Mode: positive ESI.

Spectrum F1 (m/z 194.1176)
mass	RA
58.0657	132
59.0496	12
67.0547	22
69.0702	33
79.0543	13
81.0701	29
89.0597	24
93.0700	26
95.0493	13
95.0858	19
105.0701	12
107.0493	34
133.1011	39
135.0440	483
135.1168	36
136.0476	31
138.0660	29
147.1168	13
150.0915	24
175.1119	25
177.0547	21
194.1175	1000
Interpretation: Composition C11H16NO2+; not identified further. Confidence 1.00. Retention 162 s.
Fragment ions: 58.0657 C3H8N+; 67.0547 C5H7+; 69.0702 C5H9+; 81.0701 C6H9+; 93.0700 C7H9+; 107.0493 C7H7O+; 133.1011 C10H13+; 135.0440 C8H7O2+; 135.1168 C10H15+; 150.0915 C9H12NO+; 194.1175 C11H16NO2+ precursor
Structure candidates for C11H16NO2 [M]+, most likely first: (4-carboxyphenyl)methyl-trimethylazanium, C[N+](C)(C)Cc1ccc(C(=O)O)cc1 0.30; not listed 0.70

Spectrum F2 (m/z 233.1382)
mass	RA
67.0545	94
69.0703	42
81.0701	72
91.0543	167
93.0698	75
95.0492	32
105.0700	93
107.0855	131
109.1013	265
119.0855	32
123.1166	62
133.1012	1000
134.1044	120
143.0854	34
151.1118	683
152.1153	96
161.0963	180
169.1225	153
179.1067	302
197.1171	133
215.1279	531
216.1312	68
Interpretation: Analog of Hydroxysebacic acid (O=C(O)CCCCCCC(O)CC(=O)O); mass difference +14.0157, +CH2. Likely C11H20O5, observed as [M+H]+. Reads as one more CH2 (methylated form or homolog). The scaffold is a hypothesis. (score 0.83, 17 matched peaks). Retention 162 s.
Fragment ions: 67.0545 C5H7+; 81.0701 C6H9+; 91.0543 C7H7+; 93.0698 C7H9+; 95.0492 C6H7O+; 105.0700 C8H9+; 107.0855 C8H11+; 109.1013 C8H13+; 119.0855 C9H11+; 123.1166 C9H15+; 133.1012 C10H13+; 151.1118 C10H15O+; 161.0963 C11H13O+; 169.1225 C10H17O2+; 179.1067 C11H15O2+; 197.1171 C11H17O3+; 215.1279 C11H19O4+

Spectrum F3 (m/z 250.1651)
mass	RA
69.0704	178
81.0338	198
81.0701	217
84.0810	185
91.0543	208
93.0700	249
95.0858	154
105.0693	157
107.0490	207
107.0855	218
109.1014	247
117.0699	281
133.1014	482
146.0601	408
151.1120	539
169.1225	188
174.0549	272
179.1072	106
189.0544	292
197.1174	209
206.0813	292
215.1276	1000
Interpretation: Ion C11H24NO5+, likely [M+NH4]+ of C11H20O5; structure open. Confidence 0.98. Retention 163 s.
Fragment ions: 69.0704 C5H9+; 81.0338 C5H5O+; 81.0701 C6H9+; 91.0543 C7H7+; 93.0700 C7H9+; 95.0858 C7H11+; 105.0693 C8H9+; 107.0490 C7H7O+; 107.0855 C8H11+; 109.1014 C8H13+; 117.0699 C9H9+; 133.1014 C10H13+; 151.1120 C10H15O+; 169.1225 C10H17O2+; 179.1072 C11H15O2+; 197.1174 C11H17O3+; 215.1276 C11H19O4+

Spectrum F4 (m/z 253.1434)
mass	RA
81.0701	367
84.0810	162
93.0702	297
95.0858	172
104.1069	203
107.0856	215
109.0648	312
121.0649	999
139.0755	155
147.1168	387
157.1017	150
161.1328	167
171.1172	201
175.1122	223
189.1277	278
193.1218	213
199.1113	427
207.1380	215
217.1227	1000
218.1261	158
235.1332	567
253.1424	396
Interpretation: Precursor ion composition C14H21O4+; no structure assigned. Retention 163 s.
Fragment ions: 81.0701 C6H9+; 93.0702 C7H9+; 95.0858 C7H11+; 107.0856 C8H11+; 109.0648 C7H9O+; 121.0649 C8H9O+; 139.0755 C8H11O2+; 147.1168 C11H15+; 157.1017 C12H13+; 161.1328 C12H17+; 171.1172 C13H15+; 175.1122 C12H15O+; 189.1277 C13H17O+; 193.1218 C12H17O2+; 199.1113 C14H15O+; 207.1380 C13H19O2+; 217.1227 C14H17O2+; 235.1332 C14H19O3+; 253.1424 C14H21O4+ precursor

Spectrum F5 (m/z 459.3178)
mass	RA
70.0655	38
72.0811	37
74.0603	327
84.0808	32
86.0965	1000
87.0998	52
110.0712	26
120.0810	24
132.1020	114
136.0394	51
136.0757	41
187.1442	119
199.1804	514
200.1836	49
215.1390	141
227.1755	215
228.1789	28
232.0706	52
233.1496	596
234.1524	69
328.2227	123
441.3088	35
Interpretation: Ion C22H43N4O6+, likely [M+H]+ of C22H42N4O6; structure open. Likely class: Polypeptides. Confidence 0.99. Retention 164 s.
Fragment ions: 74.0603 C3H8NO+; 86.0965 C5H12N+; 132.1020 C6H14NO2+; 136.0394 C7H6NO2+; 136.0757 C8H10NO+; 187.1442 C9H19N2O2+; 199.1804 C11H23N2O+; 215.1390 C10H19N2O3+; 227.1755 C12H23N2O2+; 232.0706 C11H10N3O3+; 233.1496 C10H21N2O4+; 328.2227 C16H30N3O4+

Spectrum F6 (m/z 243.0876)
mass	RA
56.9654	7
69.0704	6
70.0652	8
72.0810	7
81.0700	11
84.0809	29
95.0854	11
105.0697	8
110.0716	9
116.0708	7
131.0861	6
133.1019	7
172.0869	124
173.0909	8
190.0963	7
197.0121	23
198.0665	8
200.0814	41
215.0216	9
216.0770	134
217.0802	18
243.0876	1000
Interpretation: Tentative: lumichrome (C12H10N4O2, [M+H]+), Cc1cc2nc3nc(O)nc(O)c3nc2cc1C, or a close isomer. Belongs to Pteridines and derivatives. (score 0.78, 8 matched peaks). Retention 164 s.
Fragment ions: 172.0869 C10H10N3+; 198.0665 C11H8N3O+; 200.0814 C11H10N3O+; 216.0770 C11H10N3O2+; 243.0876 C12H11N4O2+ precursor

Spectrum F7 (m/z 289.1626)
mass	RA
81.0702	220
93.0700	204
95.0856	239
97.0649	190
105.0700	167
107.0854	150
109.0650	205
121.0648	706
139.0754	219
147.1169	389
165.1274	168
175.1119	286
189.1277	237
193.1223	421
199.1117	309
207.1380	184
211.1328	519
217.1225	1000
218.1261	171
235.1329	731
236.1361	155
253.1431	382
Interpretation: Ion C14H25O6+, likely [M+H]+ of C14H24O6; structure open. Confidence 0.99. Retention 165 s.
Fragment ions: 81.0702 C6H9+; 93.0700 C7H9+; 95.0856 C7H11+; 97.0649 C6H9O+; 105.0700 C8H9+; 107.0854 C8H11+; 109.0650 C7H9O+; 121.0648 C8H9O+; 139.0754 C8H11O2+; 147.1169 C11H15+; 165.1274 C11H17O+; 175.1119 C12H15O+; 189.1277 C13H17O+; 193.1223 C12H17O2+; 199.1117 C14H15O+; 207.1380 C13H19O2+; 211.1328 C12H19O3+; 217.1225 C14H17O2+; 235.1329 C14H19O3+; 253.1431 C14H21O4+
Structure candidates for C14H24O6 [M+H]+, most likely first: 3,10-dihydroxy-4,9-dimethyldodec-6-enedioic acid, CC(CC=CCC(C)C(O)CC(=O)O)C(O)CC(=O)O 0.30; not listed 0.70

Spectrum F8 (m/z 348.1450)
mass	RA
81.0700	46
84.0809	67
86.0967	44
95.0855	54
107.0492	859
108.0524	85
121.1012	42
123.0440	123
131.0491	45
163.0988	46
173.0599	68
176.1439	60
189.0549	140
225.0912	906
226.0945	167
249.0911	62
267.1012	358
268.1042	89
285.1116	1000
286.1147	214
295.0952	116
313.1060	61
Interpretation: Ion C18H22NO6+, likely [M+NH4]+ of C18H18O6; structure open. Confidence 0.99. Retention 168 s.
Fragment ions: 81.0700 C6H9+; 95.0855 C7H11+; 107.0492 C7H7O+; 121.1012 C9H13+; 123.0440 C7H7O2+; 131.0491 C9H7O+; 173.0599 C11H9O2+; 176.1439 C12H18N+; 189.0549 C11H9O3+; 225.0912 C15H13O2+; 249.0911 C17H13O2+; 267.1012 C17H15O3+; 285.1116 C17H17O4+; 295.0952 C18H15O4+; 313.1060 C18H17O5+

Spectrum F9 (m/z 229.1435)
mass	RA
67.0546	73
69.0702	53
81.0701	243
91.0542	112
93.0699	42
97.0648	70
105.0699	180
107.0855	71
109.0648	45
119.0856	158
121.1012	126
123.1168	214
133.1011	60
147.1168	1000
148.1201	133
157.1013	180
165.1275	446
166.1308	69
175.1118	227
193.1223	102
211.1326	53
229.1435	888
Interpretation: Composition C12H21O4+; not identified further. Confidence 1.00. Retention 169 s.
Fragment ions: 67.0546 C5H7+; 69.0702 C5H9+; 81.0701 C6H9+; 91.0542 C7H7+; 93.0699 C7H9+; 97.0648 C6H9O+; 105.0699 C8H9+; 107.0855 C8H11+; 109.0648 C7H9O+; 119.0856 C9H11+; 121.1012 C9H13+; 123.1168 C9H15+; 133.1011 C10H13+; 147.1168 C11H15+; 157.1013 C12H13+; 165.1275 C11H17O+; 175.1118 C12H15O+; 193.1223 C12H17O2+; 211.1326 C12H19O3+; 229.1435 C12H21O4+ precursor

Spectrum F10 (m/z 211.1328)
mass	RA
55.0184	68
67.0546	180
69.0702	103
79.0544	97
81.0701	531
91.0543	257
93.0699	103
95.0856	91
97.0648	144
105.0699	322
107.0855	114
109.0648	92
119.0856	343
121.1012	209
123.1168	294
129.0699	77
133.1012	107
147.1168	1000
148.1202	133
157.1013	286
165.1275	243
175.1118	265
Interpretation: Composition C12H19O3+; not identified further. Possibly formed in the source. Confidence 1.00. Retention 170 s.
Fragment ions: 55.0184 C3H3O+; 67.0546 C5H7+; 69.0702 C5H9+; 79.0544 C6H7+; 81.0701 C6H9+; 91.0543 C7H7+; 93.0699 C7H9+; 95.0856 C7H11+; 97.0648 C6H9O+; 105.0699 C8H9+; 107.0855 C8H11+; 109.0648 C7H9O+; 119.0856 C9H11+; 121.1012 C9H13+; 123.1168 C9H15+; 129.0699 C10H9+; 133.1012 C10H13+; 147.1168 C11H15+; 157.1013 C12H13+; 165.1275 C11H17O+; 175.1118 C12H15O+

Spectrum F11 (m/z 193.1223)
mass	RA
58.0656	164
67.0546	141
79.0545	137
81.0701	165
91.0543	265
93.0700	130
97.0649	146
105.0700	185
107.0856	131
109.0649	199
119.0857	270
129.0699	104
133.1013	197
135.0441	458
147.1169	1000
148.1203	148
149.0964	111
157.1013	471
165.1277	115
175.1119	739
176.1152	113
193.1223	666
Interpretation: Composition C12H17O2+; not identified further. Possibly formed in the source. Confidence 1.00. Retention 170 s.
Fragment ions: 67.0546 C5H7+; 79.0545 C6H7+; 81.0701 C6H9+; 91.0543 C7H7+; 93.0700 C7H9+; 97.0649 C6H9O+; 105.0700 C8H9+; 107.0856 C8H11+; 109.0649 C7H9O+; 119.0857 C9H11+; 129.0699 C10H9+; 133.1013 C10H13+; 135.0441 C8H7O2+; 147.1169 C11H15+; 149.0964 C10H13O+; 157.1013 C12H13+; 165.1277 C11H17O+; 175.1119 C12H15O+; 193.1223 C12H17O2+ precursor

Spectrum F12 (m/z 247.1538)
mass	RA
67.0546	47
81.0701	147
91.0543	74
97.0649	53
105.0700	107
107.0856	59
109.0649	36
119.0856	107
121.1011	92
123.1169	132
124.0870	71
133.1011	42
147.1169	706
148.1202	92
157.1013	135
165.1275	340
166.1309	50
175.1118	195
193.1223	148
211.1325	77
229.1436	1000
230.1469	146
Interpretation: Ion C12H23O5+, likely [M+H]+ of C12H22O5; structure open. Confidence 0.99. Retention 171 s.
Fragment ions: 67.0546 C5H7+; 81.0701 C6H9+; 91.0543 C7H7+; 97.0649 C6H9O+; 105.0700 C8H9+; 107.0856 C8H11+; 119.0856 C9H11+; 121.1011 C9H13+; 123.1169 C9H15+; 133.1011 C10H13+; 147.1169 C11H15+; 157.1013 C12H13+; 165.1275 C11H17O+; 175.1118 C12H15O+; 193.1223 C12H17O2+; 211.1325 C12H19O3+; 229.1436 C12H21O4+
Structure candidates for C12H22O5 [M+H]+, most likely first: 3-hydroxydodecanedioic acid, O=C(O)CCCCCCCCC(O)CC(=O)O 0.43; 6-hydroxydodecanedioic acid, O=C(O)CCCCCC(O)CCCCC(=O)O 0.08; 5-hydroxydodecanedioic acid, O=C(O)CCCCCCC(O)CCCC(=O)O 0.05; not listed 0.44

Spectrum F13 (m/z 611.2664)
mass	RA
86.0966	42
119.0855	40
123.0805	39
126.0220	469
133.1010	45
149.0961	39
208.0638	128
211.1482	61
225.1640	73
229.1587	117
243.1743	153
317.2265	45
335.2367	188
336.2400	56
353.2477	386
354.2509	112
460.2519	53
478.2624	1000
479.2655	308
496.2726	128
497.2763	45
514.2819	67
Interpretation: Ion C26H47N2O10S2+, likely [M+NH4]+ of C26H43NO10S2; structure open. Likely class: Steroids and steroid derivatives. Confidence 0.96. Retention 174 s.
Fragment ions: 86.0966 C5H12N+; 126.0220 C2H8NO3S+; 133.1010 C10H13+; 208.0638 C7H14NO4S+; 211.1482 C16H19+; 225.1640 C17H21+; 229.1587 C16H21O+; 243.1743 C17H23O+; 460.2519 C22H38NO9+; 478.2624 C22H40NO10+; 514.2819 C26H44NO7S+
Structure candidates for C26H43NO10S2 [M+NH4]+, most likely first: Taurocholenate sulfate, CC(C=CC(=O)NCCS(=O)(=O)O)C1CCC2C3C(O)CC4CC(OS(=O)(=O)O)CCC4(C)C3CC(O)C12C 0.10; CC(CCC(=O)NCCS(=O)(=O)O)C1CCC2C3C(OS(=O)(=O)O)CC4CC(=O)CCC4(C)C3CC(O)C12C (in silico) 0.07; CC(CCC(=O)NCCS(=O)(=O)O)C1CCC2C3C(O)CC4CC(=O)CCC4(C)C3CC(OS(=O)(=O)O)C12C (in silico) 0.04; not listed 0.79

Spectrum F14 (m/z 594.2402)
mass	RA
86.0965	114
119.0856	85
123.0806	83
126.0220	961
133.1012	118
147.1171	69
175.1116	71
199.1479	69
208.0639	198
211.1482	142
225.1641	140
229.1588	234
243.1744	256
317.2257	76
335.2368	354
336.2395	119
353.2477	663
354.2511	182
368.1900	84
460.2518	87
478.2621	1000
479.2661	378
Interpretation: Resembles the [M+H]+ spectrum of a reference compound (CC(CCC(=O)NCCS(=O)(=O)O)C1CCC2C3CCC4CC(OS(=O)(=O)O)CCC4(C)C3CC(O)C12C, m/z 580.2609); the precursor differs by +O -H2. Formula C26H43NO10S2, [M+H]+. The formula is firmer than the structure. Retention 175 s.
Fragment ions: 126.0220 C2H8NO3S+; 133.1012 C10H13+; 147.1171 C11H15+; 175.1116 C12H15O+; 208.0639 C7H14NO4S+; 211.1482 C16H19+; 225.1641 C17H21+; 229.1588 C16H21O+; 243.1744 C17H23O+; 335.2368 C24H31O+; 353.2477 C24H33O2+; 478.2621 C22H40NO10+

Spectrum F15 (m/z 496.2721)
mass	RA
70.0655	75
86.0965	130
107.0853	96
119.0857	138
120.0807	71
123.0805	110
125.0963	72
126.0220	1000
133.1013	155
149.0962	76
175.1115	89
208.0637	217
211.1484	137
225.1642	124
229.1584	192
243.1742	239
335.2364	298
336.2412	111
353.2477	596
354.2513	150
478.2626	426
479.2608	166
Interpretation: Ion C26H42NO6S+, likely [M+H]+ of C26H41NO6S; structure open. Likely class: Steroids and steroid derivatives. Confidence 0.81. Retention 175 s.
Fragment ions: 70.0655 C4H8N+; 86.0965 C5H12N+; 107.0853 C8H11+; 119.0857 C9H11+; 120.0807 C8H10N+; 123.0805 C8H11O+; 125.0963 C8H13O+; 126.0220 C2H8NO3S+; 133.1013 C10H13+; 149.0962 C10H13O+; 175.1115 C12H15O+; 208.0637 C7H14NO4S+; 211.1484 C16H19+; 225.1642 C17H21+; 229.1584 C16H21O+; 243.1742 C17H23O+; 335.2364 C24H31O+; 353.2477 C24H33O2+; 478.2626 C26H40NO5S+
Structure candidates for C26H41NO6S [M+H]+, most likely first: CC(CCC(=O)NCCS(=O)(=O)O)C1CCC2C3CCC4CC(=O)CCC4(C)C3=CC(O)C12C (in silico) 0.12; CC(CCC(=O)NCCS(=O)(=O)O)C1CCC2C3CC(O)C4=CC(=O)CCC4(C)C3CCC12C (in silico) 0.04; not listed 0.84

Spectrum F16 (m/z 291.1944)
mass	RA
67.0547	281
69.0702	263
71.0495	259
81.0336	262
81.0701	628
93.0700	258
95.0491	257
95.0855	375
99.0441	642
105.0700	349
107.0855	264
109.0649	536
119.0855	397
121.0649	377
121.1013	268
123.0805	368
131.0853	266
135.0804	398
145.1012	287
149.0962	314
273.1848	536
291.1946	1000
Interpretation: Composition C18H27O3+; not identified further. Confidence 1.00. Retention 175 s.
Fragment ions: 67.0547 C5H7+; 69.0702 C5H9+; 71.0495 C4H7O+; 81.0336 C5H5O+; 81.0701 C6H9+; 93.0700 C7H9+; 95.0491 C6H7O+; 95.0855 C7H11+; 99.0441 C5H7O2+; 105.0700 C8H9+; 107.0855 C8H11+; 109.0649 C7H9O+; 119.0855 C9H11+; 121.0649 C8H9O+; 121.1013 C9H13+; 123.0805 C8H11O+; 131.0853 C10H11+; 135.0804 C9H11O+; 145.1012 C11H13+; 149.0962 C10H13O+; 273.1848 C18H25O2+; 291.1946 C18H27O3+ precursor

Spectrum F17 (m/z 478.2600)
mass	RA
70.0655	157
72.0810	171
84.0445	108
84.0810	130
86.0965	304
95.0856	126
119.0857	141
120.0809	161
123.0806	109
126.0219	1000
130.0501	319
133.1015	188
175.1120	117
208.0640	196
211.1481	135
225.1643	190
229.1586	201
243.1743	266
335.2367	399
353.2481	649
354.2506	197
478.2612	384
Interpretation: Composition C26H40NO5S+; not identified further. Likely class: Steroids and steroid derivatives. Possibly formed in the source. Confidence 0.99. Retention 176 s.
Fragment ions: 70.0655 C4H8N+; 72.0810 C4H10N+; 84.0445 C4H6NO+; 84.0810 C5H10N+; 86.0965 C5H12N+; 95.0856 C7H11+; 119.0857 C9H11+; 120.0809 C8H10N+; 123.0806 C8H11O+; 126.0219 C2H8NO3S+; 130.0501 C5H8NO3+; 133.1015 C10H13+; 175.1120 C12H15O+; 208.0640 C7H14NO4S+; 211.1481 C16H19+; 225.1643 C17H21+; 229.1586 C16H21O+; 243.1743 C17H23O+; 335.2367 C24H31O+; 353.2481 C24H33O2+; 478.2612 C26H40NO5S+ precursor

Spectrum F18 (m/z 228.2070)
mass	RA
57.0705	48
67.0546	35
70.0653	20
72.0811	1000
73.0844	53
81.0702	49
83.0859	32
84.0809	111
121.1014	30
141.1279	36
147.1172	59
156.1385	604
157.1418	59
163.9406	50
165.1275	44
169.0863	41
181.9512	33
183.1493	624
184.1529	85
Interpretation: Composition C12H26N3O+; not identified further. Confidence 0.92. Retention 176 s.
Fragment ions: 57.0705 C4H9+; 72.0811 C4H10N+; 81.0702 C6H9+; 84.0809 C5H10N+; 156.1385 C9H18NO+; 183.1493 C10H19N2O+

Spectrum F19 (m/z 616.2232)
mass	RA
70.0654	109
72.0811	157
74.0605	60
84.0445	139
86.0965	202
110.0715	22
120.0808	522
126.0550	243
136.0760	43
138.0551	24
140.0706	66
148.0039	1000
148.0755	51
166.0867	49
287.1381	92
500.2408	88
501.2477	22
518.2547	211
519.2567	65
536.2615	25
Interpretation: Ion C26H43NNaO10S2+, likely [M+Na]+ of C26H43NO10S2; structure open. Likely class: Steroids and steroid derivatives. Confidence 0.91. Retention 177 s.
Fragment ions: 70.0654 C4H8N+; 72.0811 C4H10N+; 74.0605 C3H8NO+; 84.0445 C4H6NO+; 86.0965 C5H12N+; 120.0808 C8H10N+; 126.0550 C6H8NO2+; 136.0760 C8H10NO+; 140.0706 C7H10NO2+; 148.0755 C9H10NO+; 166.0867 C9H12NO2+; 518.2547 C26H41NNaO6S+

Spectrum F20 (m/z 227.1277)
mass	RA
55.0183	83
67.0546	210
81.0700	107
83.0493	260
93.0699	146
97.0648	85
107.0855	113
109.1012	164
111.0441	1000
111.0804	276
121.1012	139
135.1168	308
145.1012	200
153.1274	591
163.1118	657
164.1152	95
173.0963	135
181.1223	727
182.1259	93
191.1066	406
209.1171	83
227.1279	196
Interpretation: Composition C12H19O4+; not identified further. Possibly formed in the source. Confidence 1.00. Retention 179 s.
Fragment ions: 55.0183 C3H3O+; 67.0546 C5H7+; 81.0700 C6H9+; 83.0493 C5H7O+; 93.0699 C7H9+; 97.0648 C6H9O+; 107.0855 C8H11+; 109.1012 C8H13+; 111.0441 C6H7O2+; 111.0804 C7H11O+; 121.1012 C9H13+; 135.1168 C10H15+; 145.1012 C11H13+; 153.1274 C10H17O+; 163.1118 C11H15O+; 173.0963 C12H13O+; 181.1223 C11H17O2+; 191.1066 C12H15O2+; 209.1171 C12H17O3+; 227.1279 C12H19O4+ precursor

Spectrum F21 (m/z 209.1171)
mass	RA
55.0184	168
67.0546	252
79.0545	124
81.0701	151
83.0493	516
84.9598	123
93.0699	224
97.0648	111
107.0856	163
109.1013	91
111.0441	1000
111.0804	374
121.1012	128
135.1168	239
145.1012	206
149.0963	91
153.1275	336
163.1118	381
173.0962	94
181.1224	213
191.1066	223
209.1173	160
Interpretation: Composition C12H17O3+; not identified further. Possibly formed in the source. Confidence 1.00. Retention 179 s.
Fragment ions: 55.0184 C3H3O+; 67.0546 C5H7+; 79.0545 C6H7+; 81.0701 C6H9+; 83.0493 C5H7O+; 93.0699 C7H9+; 97.0648 C6H9O+; 107.0856 C8H11+; 109.1013 C8H13+; 111.0441 C6H7O2+; 111.0804 C7H11O+; 121.1012 C9H13+; 135.1168 C10H15+; 145.1012 C11H13+; 149.0963 C10H13O+; 153.1275 C10H17O+; 163.1118 C11H15O+; 173.0962 C12H13O+; 181.1224 C11H17O2+; 191.1066 C12H15O2+; 209.1173 C12H17O3+ precursor

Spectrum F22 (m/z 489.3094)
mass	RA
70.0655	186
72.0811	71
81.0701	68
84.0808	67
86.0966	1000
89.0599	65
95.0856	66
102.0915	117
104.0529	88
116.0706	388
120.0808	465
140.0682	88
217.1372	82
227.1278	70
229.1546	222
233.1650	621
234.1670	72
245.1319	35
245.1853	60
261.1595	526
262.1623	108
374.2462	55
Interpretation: Ion C26H41N4O5+, likely [M+H]+ of C26H40N4O5; structure open. Likely class: Polypeptides. Confidence 0.96. Retention 179 s.
Fragment ions: 70.0655 C4H8N+; 72.0811 C4H10N+; 81.0701 C6H9+; 84.0808 C5H10N+; 86.0966 C5H12N+; 95.0856 C7H11+; 102.0915 C5H12NO+; 116.0706 C5H10NO2+; 120.0808 C8H10N+; 229.1546 C11H21N2O3+; 233.1650 C14H21N2O+; 245.1853 C12H25N2O3+; 261.1595 C15H21N2O2+
Structure candidates for C26H40N4O5 [M+H]+, most likely first: CCC(C)C(N)C(=O)NC(Cc1ccccc1)C(=O)NC(C(=O)N1CCCC1C(=O)O)C(C)CC (in silico) 0.09; CCC(C)C(N)C(=O)NC(Cc1ccccc1)C(=O)NC(CC(C)C)C(=O)N1CCCC1C(=O)O (in silico) 0.03; CCC(C)C(NC(=O)C(Cc1ccccc1)NC(=O)C(N)CC(C)C)C(=O)N1CCCC1C(=O)O (in silico) 0.03; not listed 0.85

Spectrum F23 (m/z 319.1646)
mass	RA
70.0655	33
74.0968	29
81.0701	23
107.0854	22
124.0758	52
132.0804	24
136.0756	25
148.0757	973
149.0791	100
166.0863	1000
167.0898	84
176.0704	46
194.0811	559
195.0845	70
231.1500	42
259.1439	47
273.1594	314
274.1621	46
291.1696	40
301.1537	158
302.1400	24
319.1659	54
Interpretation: Ion C17H23N2O4+, likely [M+H]+ of C17H22N2O4; structure open. Confidence 0.96. Retention 180 s.
Fragment ions: 124.0758 C7H10NO+; 148.0757 C9H10NO+; 166.0863 C9H12NO2+; 176.0704 C10H10NO2+; 194.0811 C10H12NO3+; 231.1500 C14H19N2O+; 259.1439 C15H19N2O2+; 273.1594 C16H21N2O2+; 291.1696 C16H23N2O3+; 301.1537 C17H21N2O3+; 319.1659 C17H23N2O4+ precursor

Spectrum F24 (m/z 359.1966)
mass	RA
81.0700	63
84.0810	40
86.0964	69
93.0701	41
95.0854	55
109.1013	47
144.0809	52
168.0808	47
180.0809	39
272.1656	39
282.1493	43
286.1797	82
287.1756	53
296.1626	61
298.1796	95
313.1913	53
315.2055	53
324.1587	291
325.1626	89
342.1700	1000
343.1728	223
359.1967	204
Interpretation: Ion C20H27N2O4+, likely [M+H]+ of C20H26N2O4; structure open. Confidence 0.87. Retention 180 s.
Fragment ions: 81.0700 C6H9+; 86.0964 C5H12N+; 93.0701 C7H9+; 95.0854 C7H11+; 109.1013 C8H13+; 144.0809 C10H10N+; 168.0808 C12H10N+; 282.1493 C18H20NO2+; 286.1797 C18H24NO2+; 287.1756 C17H23N2O2+; 298.1796 C19H24NO2+; 313.1913 C19H25N2O2+; 315.2055 C19H27N2O2+; 324.1587 C20H22NO3+; 342.1700 C20H24NO4+; 359.1967 C20H27N2O4+ precursor
Structure candidates for C20H26N2O4 [M+H]+, most likely first: O=C(O)CCCCCCCC1NC(C(=O)O)Cc2c1[nH]c1ccccc21 (in silico) 0.17; not listed 0.83

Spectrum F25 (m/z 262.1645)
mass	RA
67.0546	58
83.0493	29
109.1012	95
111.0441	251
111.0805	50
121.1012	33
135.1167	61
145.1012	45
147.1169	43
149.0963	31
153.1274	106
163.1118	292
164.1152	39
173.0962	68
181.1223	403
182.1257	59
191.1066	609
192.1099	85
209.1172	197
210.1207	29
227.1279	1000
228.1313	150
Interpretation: Ion C12H24NO5+, likely [M+NH4]+ of C12H20O5; structure open. Confidence 0.99. Retention 180 s.
Fragment ions: 67.0546 C5H7+; 109.1012 C8H13+; 111.0441 C6H7O2+; 111.0805 C7H11O+; 135.1167 C10H15+; 145.1012 C11H13+; 147.1169 C11H15+; 153.1274 C10H17O+; 163.1118 C11H15O+; 173.0962 C12H13O+; 181.1223 C11H17O2+; 191.1066 C12H15O2+; 209.1172 C12H17O3+; 227.1279 C12H19O4+
Structure candidates for C12H20O5 [M+NH4]+, most likely first: 4-Oxododecanedioic acid, O=C(O)CCCCCCCC(=O)CCC(=O)O 0.30; 6-Oxododecanedioic acid, O=C(O)CCCCCC(=O)CCCCC(=O)O 0.04; not listed 0.66

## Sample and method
Organism: Mus musculus
Acquired on: Q Exactive
Preparation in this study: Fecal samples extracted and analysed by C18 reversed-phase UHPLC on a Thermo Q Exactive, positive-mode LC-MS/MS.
Method: C18 RP UHPLC, Q Exactive, positive mode
Latitude and longitude as deposited: 42.06 N, 87.67 W
Strain: C57BL/6N
Time: day 4 of sleep disruption
Material: feces
Treatment: control (no sleep disruption)
Medium: regular chow diet
Dataset: ONR MouseStudy
MassIVE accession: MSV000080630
